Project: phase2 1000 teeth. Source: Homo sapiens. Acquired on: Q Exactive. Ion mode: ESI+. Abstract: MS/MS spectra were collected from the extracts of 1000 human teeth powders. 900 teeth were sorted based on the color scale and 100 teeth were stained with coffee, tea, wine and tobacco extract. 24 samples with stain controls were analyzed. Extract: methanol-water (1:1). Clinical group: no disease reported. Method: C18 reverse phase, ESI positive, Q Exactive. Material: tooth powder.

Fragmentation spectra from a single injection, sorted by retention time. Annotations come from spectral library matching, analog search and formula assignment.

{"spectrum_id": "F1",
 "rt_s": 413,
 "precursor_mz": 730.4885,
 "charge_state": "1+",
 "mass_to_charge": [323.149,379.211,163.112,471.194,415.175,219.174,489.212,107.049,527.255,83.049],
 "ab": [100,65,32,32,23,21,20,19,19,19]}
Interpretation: Ion C42H68NO9+, likely [M+NH4]+ of C42H64O9; structure open. Likely class: Benzene and substituted derivatives. Estimated probability 0.91.
Structure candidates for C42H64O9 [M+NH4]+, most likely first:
- CCC(=O)OCC(CO)(COC(=O)CCc1cc(C(C)(C)C)c(O)c(C(C)(C)C)c1)COC(=O)CCc1cc(C(C)(C)C)c(O)c(C(C)(C)C)c1 (in silico): 0.12
- CC(C)(C)c1cc(CCC(=O)OCC(CO)(COCC2CO2)COC(=O)CCc2cc(C(C)(C)C)c(O)c(C(C)(C)C)c2)cc(C(C)(C)C)c1O (in silico): 0.08
- none of these: 0.80
Peaks:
- 489.212 C26H33O9+
- 415.175 C23H27O7+
- 379.211 C21H31O6+
- 323.149 C17H23O6+
- 219.174 C15H23O+
- 163.112 C11H15O+
- 107.049 C7H7O+
- 83.049 C5H7O+

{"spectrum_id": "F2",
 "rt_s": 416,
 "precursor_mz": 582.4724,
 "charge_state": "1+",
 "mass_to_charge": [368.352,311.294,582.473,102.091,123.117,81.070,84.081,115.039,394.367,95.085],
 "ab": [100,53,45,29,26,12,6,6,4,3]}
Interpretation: The ion is C34H64NO6+. Estimated probability 0.93.
Peaks:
- 582.473 C34H64NO6+ precursor
- 394.367 C25H48NO2+
- 368.352 C23H46NO2+
- 311.294 C20H39O2+
- 123.117 C9H15+
- 115.039 C5H7O3+
- 102.091 C5H12NO+
- 84.081 C5H10N+
- 81.070 C6H9+

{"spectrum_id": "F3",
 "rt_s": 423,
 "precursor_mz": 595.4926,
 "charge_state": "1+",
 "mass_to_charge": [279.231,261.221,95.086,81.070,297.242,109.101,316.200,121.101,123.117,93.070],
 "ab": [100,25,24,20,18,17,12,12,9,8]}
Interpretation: The ion is C36H67O6+. Estimated probability 0.92.
Peaks:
- 297.242 C18H33O3+
- 279.231 C18H31O2+
- 261.221 C18H29O+
- 123.117 C9H15+
- 121.101 C9H13+
- 109.101 C8H13+
- 95.086 C7H11+
- 93.070 C7H9+
- 81.070 C6H9+

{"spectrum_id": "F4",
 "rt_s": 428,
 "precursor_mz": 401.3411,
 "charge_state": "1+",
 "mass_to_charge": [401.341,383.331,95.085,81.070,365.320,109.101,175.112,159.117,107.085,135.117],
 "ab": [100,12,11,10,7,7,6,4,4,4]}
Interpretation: [M+H]+ of 7-Oxocholesterol (C27H44O2); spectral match. O=C1C=C2CC(O)CCC2(C)C2CCC3(C)C(C(C)CCCC(C)C)CCC3C12 Ambiguous: Calcidiol (C=C1CCC(O)CC1=CC=C1CCCC2(C)C1CCC2C(C)CCCC(C)(C)O) fits too. Compound class: Lipids and lipid-like molecules / Steroids and steroid derivatives.
Peaks:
- 401.341 C27H45O2+ precursor
- 383.331 C27H43O+
- 365.320 C27H41+
- 175.112 C12H15O+
- 159.117 C12H15+
- 135.117 C10H15+
- 109.101 C8H13+
- 107.085 C8H11+
- 95.085 C7H11+
- 81.070 C6H9+

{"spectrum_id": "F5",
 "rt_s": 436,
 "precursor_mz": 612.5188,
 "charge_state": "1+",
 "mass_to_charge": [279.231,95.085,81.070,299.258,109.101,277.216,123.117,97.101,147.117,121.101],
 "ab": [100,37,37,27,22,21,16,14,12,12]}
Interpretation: Ion C36H70NO6+, likely [M+NH4]+ of C36H66O6; structure open. Estimated probability 0.79.
Peaks:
- 299.258 C18H35O3+
- 279.231 C18H31O2+
- 277.216 C18H29O2+
- 147.117 C11H15+
- 123.117 C9H15+
- 121.101 C9H13+
- 109.101 C8H13+
- 97.101 C7H13+
- 95.085 C7H11+
- 81.070 C6H9+
